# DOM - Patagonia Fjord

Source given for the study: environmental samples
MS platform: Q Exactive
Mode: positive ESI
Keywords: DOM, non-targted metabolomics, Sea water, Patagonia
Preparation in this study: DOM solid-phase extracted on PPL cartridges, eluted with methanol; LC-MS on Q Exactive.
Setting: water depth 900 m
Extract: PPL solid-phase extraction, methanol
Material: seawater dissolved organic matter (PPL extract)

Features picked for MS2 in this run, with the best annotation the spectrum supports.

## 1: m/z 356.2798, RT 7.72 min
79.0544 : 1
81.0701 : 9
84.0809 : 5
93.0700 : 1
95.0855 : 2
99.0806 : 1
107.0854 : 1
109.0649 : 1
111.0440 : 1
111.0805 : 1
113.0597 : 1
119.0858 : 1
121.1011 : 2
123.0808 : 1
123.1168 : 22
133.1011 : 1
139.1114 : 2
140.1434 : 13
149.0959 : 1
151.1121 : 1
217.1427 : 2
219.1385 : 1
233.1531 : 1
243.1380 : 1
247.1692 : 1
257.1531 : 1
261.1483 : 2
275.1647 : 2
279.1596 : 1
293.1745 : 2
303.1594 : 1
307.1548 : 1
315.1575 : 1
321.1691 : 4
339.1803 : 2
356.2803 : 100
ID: Likely formula C20H37NO4 ([M+H]+, ion C20H38NO4+). Likely class: Fatty Acyls. Confidence 0.97.
Peak formulas, by exact mass: 81.0701 C6H9+; 84.0809 C5H10N+; 95.0855 C7H11+; 107.0854 C8H11+; 109.0649 C7H9O+; 111.0440 C6H7O2+; 111.0805 C7H11O+; 113.0597 C6H9O2+; 123.1168 C9H15+; 139.1114 C9H15O+; 140.1434 C9H18N+; 149.0959 C10H13O+; 217.1427 C11H21O4+; 356.2803 C20H38NO4+ precursor

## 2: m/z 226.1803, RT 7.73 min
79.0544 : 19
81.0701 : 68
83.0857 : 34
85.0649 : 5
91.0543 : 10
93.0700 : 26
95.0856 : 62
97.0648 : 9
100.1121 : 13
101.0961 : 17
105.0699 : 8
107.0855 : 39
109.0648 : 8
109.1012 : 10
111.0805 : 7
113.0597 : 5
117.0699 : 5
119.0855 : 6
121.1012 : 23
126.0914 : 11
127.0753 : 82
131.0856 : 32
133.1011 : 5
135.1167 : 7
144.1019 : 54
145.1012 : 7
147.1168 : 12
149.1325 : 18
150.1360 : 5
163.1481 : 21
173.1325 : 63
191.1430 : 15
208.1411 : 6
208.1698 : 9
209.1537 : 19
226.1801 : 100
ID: Ion formula C13H24NO2+; adduct and structure open. Confidence 1.00.
Peak formulas, by exact mass: 79.0544 C6H7+; 81.0701 C6H9+; 83.0857 C6H11+; 85.0649 C5H9O+; 91.0543 C7H7+; 93.0700 C7H9+; 95.0856 C7H11+; 97.0648 C6H9O+; 100.1121 C6H14N+; 101.0961 C6H13O+; 105.0699 C8H9+; 107.0855 C8H11+; 109.0648 C7H9O+; 109.1012 C8H13+; 111.0805 C7H11O+; 113.0597 C6H9O2+; 117.0699 C9H9+; 119.0855 C9H11+; 126.0914 C7H12NO+; 127.0753 C7H11O2+; 131.0856 C10H11+; 133.1011 C10H13+; 135.1167 C10H15+; 144.1019 C7H14NO2+; 145.1012 C11H13+; 147.1168 C11H15+; 149.1325 C11H17+; 163.1481 C12H19+; 173.1325 C13H17+; 191.1430 C13H19O+; 208.1698 C13H22NO+; 209.1537 C13H21O2+; 226.1801 C13H24NO2+ precursor

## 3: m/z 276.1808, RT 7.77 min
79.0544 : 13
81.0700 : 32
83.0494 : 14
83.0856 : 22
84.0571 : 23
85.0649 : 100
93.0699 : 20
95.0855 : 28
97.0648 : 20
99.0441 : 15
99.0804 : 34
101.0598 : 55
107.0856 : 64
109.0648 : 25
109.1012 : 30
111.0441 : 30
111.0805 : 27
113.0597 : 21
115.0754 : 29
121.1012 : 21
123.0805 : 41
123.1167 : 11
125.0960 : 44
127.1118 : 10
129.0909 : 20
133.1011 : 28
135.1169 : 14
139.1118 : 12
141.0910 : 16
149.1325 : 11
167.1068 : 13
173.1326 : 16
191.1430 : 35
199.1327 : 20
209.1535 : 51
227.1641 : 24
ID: Ion formula C13H26NO5+; adduct and structure open. Confidence 0.91.
Peak formulas, by exact mass: 79.0544 C6H7+; 81.0700 C6H9+; 83.0494 C5H7O+; 83.0856 C6H11+; 85.0649 C5H9O+; 93.0699 C7H9+; 95.0855 C7H11+; 97.0648 C6H9O+; 99.0441 C5H7O2+; 99.0804 C6H11O+; 101.0598 C5H9O2+; 107.0856 C8H11+; 109.0648 C7H9O+; 109.1012 C8H13+; 111.0441 C6H7O2+; 111.0805 C7H11O+; 113.0597 C6H9O2+; 115.0754 C6H11O2+; 123.1167 C9H15+; 125.0960 C8H13O+; 127.1118 C8H15O+; 129.0909 C7H13O2+; 133.1011 C10H13+; 135.1169 C10H15+; 139.1118 C9H15O+; 141.0910 C8H13O2+; 149.1325 C11H17+; 167.1068 C10H15O2+; 199.1327 C11H19O3+

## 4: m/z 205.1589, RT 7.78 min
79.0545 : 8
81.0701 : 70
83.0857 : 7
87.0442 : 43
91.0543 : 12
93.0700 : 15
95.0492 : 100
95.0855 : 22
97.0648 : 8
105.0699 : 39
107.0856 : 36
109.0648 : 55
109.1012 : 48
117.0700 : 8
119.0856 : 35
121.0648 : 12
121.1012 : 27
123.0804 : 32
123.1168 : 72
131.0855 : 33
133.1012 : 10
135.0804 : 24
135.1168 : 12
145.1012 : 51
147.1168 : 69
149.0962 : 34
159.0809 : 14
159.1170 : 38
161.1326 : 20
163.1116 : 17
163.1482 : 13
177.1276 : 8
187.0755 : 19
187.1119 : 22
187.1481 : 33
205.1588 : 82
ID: Ion formula C14H21O+; adduct and structure open. Confidence 1.00.
Peak formulas, by exact mass: 79.0545 C6H7+; 81.0701 C6H9+; 83.0857 C6H11+; 91.0543 C7H7+; 93.0700 C7H9+; 95.0492 C6H7O+; 95.0855 C7H11+; 97.0648 C6H9O+; 105.0699 C8H9+; 107.0856 C8H11+; 109.0648 C7H9O+; 109.1012 C8H13+; 117.0700 C9H9+; 119.0856 C9H11+; 121.0648 C8H9O+; 123.1168 C9H15+; 131.0855 C10H11+; 133.1012 C10H13+; 135.0804 C9H11O+; 135.1168 C10H15+; 145.1012 C11H13+; 147.1168 C11H15+; 149.0962 C10H13O+; 159.1170 C12H15+; 161.1326 C12H17+; 163.1116 C11H15O+; 163.1482 C12H19+; 177.1276 C12H17O+; 187.1481 C14H19+; 205.1588 C14H21O+ precursor

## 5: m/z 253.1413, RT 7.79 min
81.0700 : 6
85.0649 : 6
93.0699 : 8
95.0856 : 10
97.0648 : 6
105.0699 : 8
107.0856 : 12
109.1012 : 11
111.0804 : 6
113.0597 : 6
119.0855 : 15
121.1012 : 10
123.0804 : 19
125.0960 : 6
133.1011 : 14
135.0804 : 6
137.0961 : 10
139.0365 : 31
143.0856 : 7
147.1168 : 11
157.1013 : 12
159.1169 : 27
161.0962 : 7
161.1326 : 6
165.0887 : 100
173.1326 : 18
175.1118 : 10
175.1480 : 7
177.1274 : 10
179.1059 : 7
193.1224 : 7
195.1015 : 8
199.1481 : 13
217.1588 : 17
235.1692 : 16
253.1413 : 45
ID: Ion formula C12H22NaO4+; adduct and structure open. This ion alone may not settle the call. Confidence 0.94.
Peak formulas, by exact mass: 81.0700 C6H9+; 85.0649 C5H9O+; 93.0699 C7H9+; 95.0856 C7H11+; 97.0648 C6H9O+; 105.0699 C8H9+; 107.0856 C8H11+; 109.1012 C8H13+; 111.0804 C7H11O+; 113.0597 C6H9O2+; 119.0855 C9H11+; 125.0960 C8H13O+; 133.1011 C10H13+; 135.0804 C9H11O+; 137.0961 C9H13O+; 139.0365 C5H8NaO3+; 143.0856 C11H11+; 147.1168 C11H15+; 157.1013 C12H13+; 159.1169 C12H15+; 161.0962 C11H13O+; 161.1326 C12H17+; 165.0887 C8H14NaO2+; 175.1118 C12H15O+; 177.1274 C12H17O+; 179.1059 C11H15O2+; 193.1224 C12H17O2+; 253.1413 C12H22NaO4+ precursor

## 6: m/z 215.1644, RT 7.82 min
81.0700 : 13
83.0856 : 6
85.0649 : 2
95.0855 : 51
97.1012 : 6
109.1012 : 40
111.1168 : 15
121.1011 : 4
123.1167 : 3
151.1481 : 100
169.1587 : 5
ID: Ion formula C12H23O3+; adduct and structure open. Confidence 1.00.
Peak formulas, by exact mass: 81.0700 C6H9+; 83.0856 C6H11+; 95.0855 C7H11+; 97.1012 C7H13+; 109.1012 C8H13+; 111.1168 C8H15+; 151.1481 C11H19+; 169.1587 C11H21O+

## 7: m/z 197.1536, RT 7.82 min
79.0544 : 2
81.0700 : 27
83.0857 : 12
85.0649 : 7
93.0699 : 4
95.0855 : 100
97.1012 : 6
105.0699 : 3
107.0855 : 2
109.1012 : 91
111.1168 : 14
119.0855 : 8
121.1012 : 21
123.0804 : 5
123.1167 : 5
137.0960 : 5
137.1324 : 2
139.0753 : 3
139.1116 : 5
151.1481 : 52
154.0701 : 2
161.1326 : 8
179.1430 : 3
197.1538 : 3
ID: Ion formula C12H21O2+; adduct and structure open. Confidence 1.00.
Peak formulas, by exact mass: 81.0700 C6H9+; 83.0857 C6H11+; 85.0649 C5H9O+; 93.0699 C7H9+; 95.0855 C7H11+; 97.1012 C7H13+; 109.1012 C8H13+; 111.1168 C8H15+; 119.0855 C9H11+; 123.1167 C9H15+; 137.0960 C9H13O+; 139.1116 C9H15O+; 151.1481 C11H19+; 161.1326 C12H17+; 197.1538 C12H21O2+ precursor

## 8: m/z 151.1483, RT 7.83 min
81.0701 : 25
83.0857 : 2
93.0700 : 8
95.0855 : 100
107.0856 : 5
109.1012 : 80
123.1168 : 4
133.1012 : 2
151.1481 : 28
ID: Ion formula C11H19+; adduct and structure open. Confidence 1.00.
Peak formulas, by exact mass: 81.0701 C6H9+; 93.0700 C7H9+; 95.0855 C7H11+; 107.0856 C8H11+; 109.1012 C8H13+; 123.1168 C9H15+; 151.1481 C11H19+ precursor

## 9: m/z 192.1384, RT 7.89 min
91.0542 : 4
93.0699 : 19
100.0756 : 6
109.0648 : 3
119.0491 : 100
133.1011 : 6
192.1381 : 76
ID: Ion formula C12H18NO+; adduct and structure open. Likely class: Benzene and substituted derivatives. Confidence 1.00.
Peak formulas, by exact mass: 91.0542 C7H7+; 93.0699 C7H9+; 100.0756 C5H10NO+; 119.0491 C8H7O+; 133.1011 C10H13+; 192.1381 C12H18NO+ precursor

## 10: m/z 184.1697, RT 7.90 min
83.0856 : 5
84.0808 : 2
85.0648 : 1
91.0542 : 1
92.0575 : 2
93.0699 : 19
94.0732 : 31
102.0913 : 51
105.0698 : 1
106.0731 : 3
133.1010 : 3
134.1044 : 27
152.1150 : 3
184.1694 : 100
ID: Likely formula C11H21NO ([M+H]+, ion C11H22NO+). Confidence 0.94.
Peak formulas, by exact mass: 83.0856 C6H11+; 84.0808 C5H10N+; 93.0699 C7H9+; 102.0913 C5H12NO+; 184.1694 C11H22NO+ precursor

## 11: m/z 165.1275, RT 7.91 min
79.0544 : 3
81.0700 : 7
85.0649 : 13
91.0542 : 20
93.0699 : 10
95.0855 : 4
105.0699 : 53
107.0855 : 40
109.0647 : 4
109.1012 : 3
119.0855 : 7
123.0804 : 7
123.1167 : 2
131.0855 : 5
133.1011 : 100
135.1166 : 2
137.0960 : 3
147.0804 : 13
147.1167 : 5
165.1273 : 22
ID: Ion formula C11H17O+; adduct and structure open. Confidence 1.00.
Peak formulas, by exact mass: 81.0700 C6H9+; 85.0649 C5H9O+; 91.0542 C7H7+; 93.0699 C7H9+; 105.0699 C8H9+; 107.0855 C8H11+; 119.0855 C9H11+; 131.0855 C10H11+; 133.1011 C10H13+; 147.1167 C11H15+; 165.1273 C11H17O+ precursor

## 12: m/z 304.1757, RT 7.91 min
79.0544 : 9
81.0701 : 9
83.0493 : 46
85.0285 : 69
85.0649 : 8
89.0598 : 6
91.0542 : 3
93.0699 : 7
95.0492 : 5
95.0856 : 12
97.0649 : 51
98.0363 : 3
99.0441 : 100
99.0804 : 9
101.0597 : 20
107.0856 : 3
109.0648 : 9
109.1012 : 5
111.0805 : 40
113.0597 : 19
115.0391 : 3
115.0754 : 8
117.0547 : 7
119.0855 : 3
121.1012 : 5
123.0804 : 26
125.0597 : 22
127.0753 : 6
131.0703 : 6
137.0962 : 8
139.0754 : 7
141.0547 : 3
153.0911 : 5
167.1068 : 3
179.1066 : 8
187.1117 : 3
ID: Ion formula C14H26NO6+; adduct and structure open. Confidence 0.99.
Peak formulas, by exact mass: 79.0544 C6H7+; 81.0701 C6H9+; 83.0493 C5H7O+; 85.0285 C4H5O2+; 85.0649 C5H9O+; 89.0598 C4H9O2+; 93.0699 C7H9+; 95.0492 C6H7O+; 95.0856 C7H11+; 97.0649 C6H9O+; 99.0441 C5H7O2+; 99.0804 C6H11O+; 101.0597 C5H9O2+; 109.0648 C7H9O+; 109.1012 C8H13+; 111.0805 C7H11O+; 113.0597 C6H9O2+; 115.0754 C6H11O2+; 117.0547 C5H9O3+; 125.0597 C7H9O2+; 127.0753 C7H11O2+; 131.0703 C6H11O3+; 137.0962 C9H13O+; 139.0754 C8H11O2+; 153.0911 C9H13O2+; 179.1066 C11H15O2+

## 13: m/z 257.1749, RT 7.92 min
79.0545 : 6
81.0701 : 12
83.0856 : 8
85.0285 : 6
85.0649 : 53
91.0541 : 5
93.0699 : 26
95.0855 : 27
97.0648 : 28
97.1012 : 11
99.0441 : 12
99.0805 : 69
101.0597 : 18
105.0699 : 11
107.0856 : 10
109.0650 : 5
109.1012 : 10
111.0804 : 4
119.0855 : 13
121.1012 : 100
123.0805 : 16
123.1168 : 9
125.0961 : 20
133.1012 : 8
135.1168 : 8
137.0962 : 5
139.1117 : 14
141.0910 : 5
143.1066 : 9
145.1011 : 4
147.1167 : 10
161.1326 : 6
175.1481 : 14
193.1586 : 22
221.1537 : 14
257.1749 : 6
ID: Likely formula C14H24O4 ([M+H]+, ion C14H25O4+). Confidence 0.92.
Peak formulas, by exact mass: 79.0545 C6H7+; 81.0701 C6H9+; 83.0856 C6H11+; 85.0285 C4H5O2+; 85.0649 C5H9O+; 91.0541 C7H7+; 93.0699 C7H9+; 95.0855 C7H11+; 97.0648 C6H9O+; 97.1012 C7H13+; 99.0441 C5H7O2+; 99.0805 C6H11O+; 101.0597 C5H9O2+; 105.0699 C8H9+; 107.0856 C8H11+; 109.0650 C7H9O+; 109.1012 C8H13+; 111.0804 C7H11O+; 119.0855 C9H11+; 123.1168 C9H15+; 125.0961 C8H13O+; 133.1012 C10H13+; 135.1168 C10H15+; 137.0962 C9H13O+; 139.1117 C9H15O+; 141.0910 C8H13O2+; 143.1066 C8H15O2+; 145.1011 C11H13+; 147.1167 C11H15+; 161.1326 C12H17+; 175.1481 C13H19+; 193.1586 C13H21O+; 221.1537 C14H21O2+; 257.1749 C14H25O4+ precursor

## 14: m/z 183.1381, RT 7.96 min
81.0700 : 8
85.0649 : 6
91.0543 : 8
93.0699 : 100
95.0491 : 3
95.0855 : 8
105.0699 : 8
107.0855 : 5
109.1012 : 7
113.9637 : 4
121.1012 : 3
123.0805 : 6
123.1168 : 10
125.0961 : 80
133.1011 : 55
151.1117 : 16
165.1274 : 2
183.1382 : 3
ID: Ion formula C11H19O2+; adduct and structure open. Confidence 1.00.
Peak formulas, by exact mass: 81.0700 C6H9+; 85.0649 C5H9O+; 91.0543 C7H7+; 93.0699 C7H9+; 95.0855 C7H11+; 105.0699 C8H9+; 107.0855 C8H11+; 109.1012 C8H13+; 123.1168 C9H15+; 125.0961 C8H13O+; 133.1011 C10H13+; 151.1117 C10H15O+; 183.1382 C11H19O2+ precursor

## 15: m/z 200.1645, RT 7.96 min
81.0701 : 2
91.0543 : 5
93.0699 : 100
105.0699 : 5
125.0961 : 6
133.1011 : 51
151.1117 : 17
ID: Ion formula C11H22NO2+; adduct and structure open. Likely class: Organooxygen compounds. Confidence 1.00.
Peak formulas, by exact mass: 91.0543 C7H7+; 93.0699 C7H9+; 105.0699 C8H9+; 125.0961 C8H13O+; 133.1011 C10H13+; 151.1117 C10H15O+

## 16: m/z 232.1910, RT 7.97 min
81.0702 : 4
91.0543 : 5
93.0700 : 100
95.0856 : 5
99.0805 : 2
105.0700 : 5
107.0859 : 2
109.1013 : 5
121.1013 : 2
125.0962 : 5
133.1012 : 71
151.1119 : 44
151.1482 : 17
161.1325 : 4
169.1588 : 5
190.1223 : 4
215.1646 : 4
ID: Ion formula C12H26NO3+; adduct and structure open. Confidence 0.98.
Peak formulas, by exact mass: 91.0543 C7H7+; 93.0700 C7H9+; 95.0856 C7H11+; 105.0700 C8H9+; 109.1013 C8H13+; 125.0962 C8H13O+; 133.1012 C10H13+; 151.1119 C10H15O+; 151.1482 C11H19+; 169.1588 C11H21O+

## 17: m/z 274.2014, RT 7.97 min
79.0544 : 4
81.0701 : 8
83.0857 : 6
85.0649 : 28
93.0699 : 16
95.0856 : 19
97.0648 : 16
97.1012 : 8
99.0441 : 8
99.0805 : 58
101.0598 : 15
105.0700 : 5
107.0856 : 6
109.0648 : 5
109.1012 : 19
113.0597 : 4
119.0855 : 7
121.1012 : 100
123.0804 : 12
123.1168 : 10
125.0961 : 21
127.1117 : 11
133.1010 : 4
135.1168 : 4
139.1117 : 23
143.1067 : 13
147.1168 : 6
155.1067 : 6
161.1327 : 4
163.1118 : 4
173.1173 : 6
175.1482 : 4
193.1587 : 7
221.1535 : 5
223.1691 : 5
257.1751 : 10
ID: Ion formula C14H28NO4+; adduct and structure open. Confidence 0.98.
Peak formulas, by exact mass: 81.0701 C6H9+; 83.0857 C6H11+; 85.0649 C5H9O+; 93.0699 C7H9+; 95.0856 C7H11+; 97.0648 C6H9O+; 97.1012 C7H13+; 99.0441 C5H7O2+; 99.0805 C6H11O+; 101.0598 C5H9O2+; 105.0700 C8H9+; 107.0856 C8H11+; 109.0648 C7H9O+; 109.1012 C8H13+; 113.0597 C6H9O2+; 119.0855 C9H11+; 123.1168 C9H15+; 125.0961 C8H13O+; 127.1117 C8H15O+; 139.1117 C9H15O+; 143.1067 C8H15O2+; 147.1168 C11H15+; 155.1067 C9H15O2+; 161.1327 C12H17+; 173.1173 C9H17O3+; 193.1587 C13H21O+; 221.1535 C14H21O2+; 257.1751 C14H25O4+

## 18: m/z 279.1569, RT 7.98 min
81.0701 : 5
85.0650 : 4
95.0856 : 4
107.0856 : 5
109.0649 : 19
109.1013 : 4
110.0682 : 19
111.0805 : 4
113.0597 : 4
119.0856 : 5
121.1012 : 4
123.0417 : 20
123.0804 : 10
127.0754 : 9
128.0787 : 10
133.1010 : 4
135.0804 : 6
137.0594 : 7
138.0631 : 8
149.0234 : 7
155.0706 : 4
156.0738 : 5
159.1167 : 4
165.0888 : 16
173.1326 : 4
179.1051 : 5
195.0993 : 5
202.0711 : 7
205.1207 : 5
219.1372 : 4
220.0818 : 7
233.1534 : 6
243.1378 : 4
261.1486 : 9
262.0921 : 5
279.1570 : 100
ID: Ion formula C14H24NaO4+; adduct and structure open. This ion alone may not settle the call. Confidence 0.98.
Peak formulas, by exact mass: 81.0701 C6H9+; 85.0650 C5H9O+; 95.0856 C7H11+; 107.0856 C8H11+; 109.0649 C7H9O+; 109.1013 C8H13+; 111.0805 C7H11O+; 113.0597 C6H9O2+; 119.0856 C9H11+; 123.0417 C5H8NaO2+; 127.0754 C7H11O2+; 133.1010 C10H13+; 135.0804 C9H11O+; 137.0594 C8H9O2+; 155.0706 C8H11O3+; 159.1167 C12H15+; 165.0888 C8H14NaO2+; 173.1326 C13H17+; 179.1051 C9H16NaO2+; 195.0993 C9H16NaO3+; 205.1207 C11H18NaO2+; 219.1372 C14H19O2+; 279.1570 C14H24NaO4+ precursor
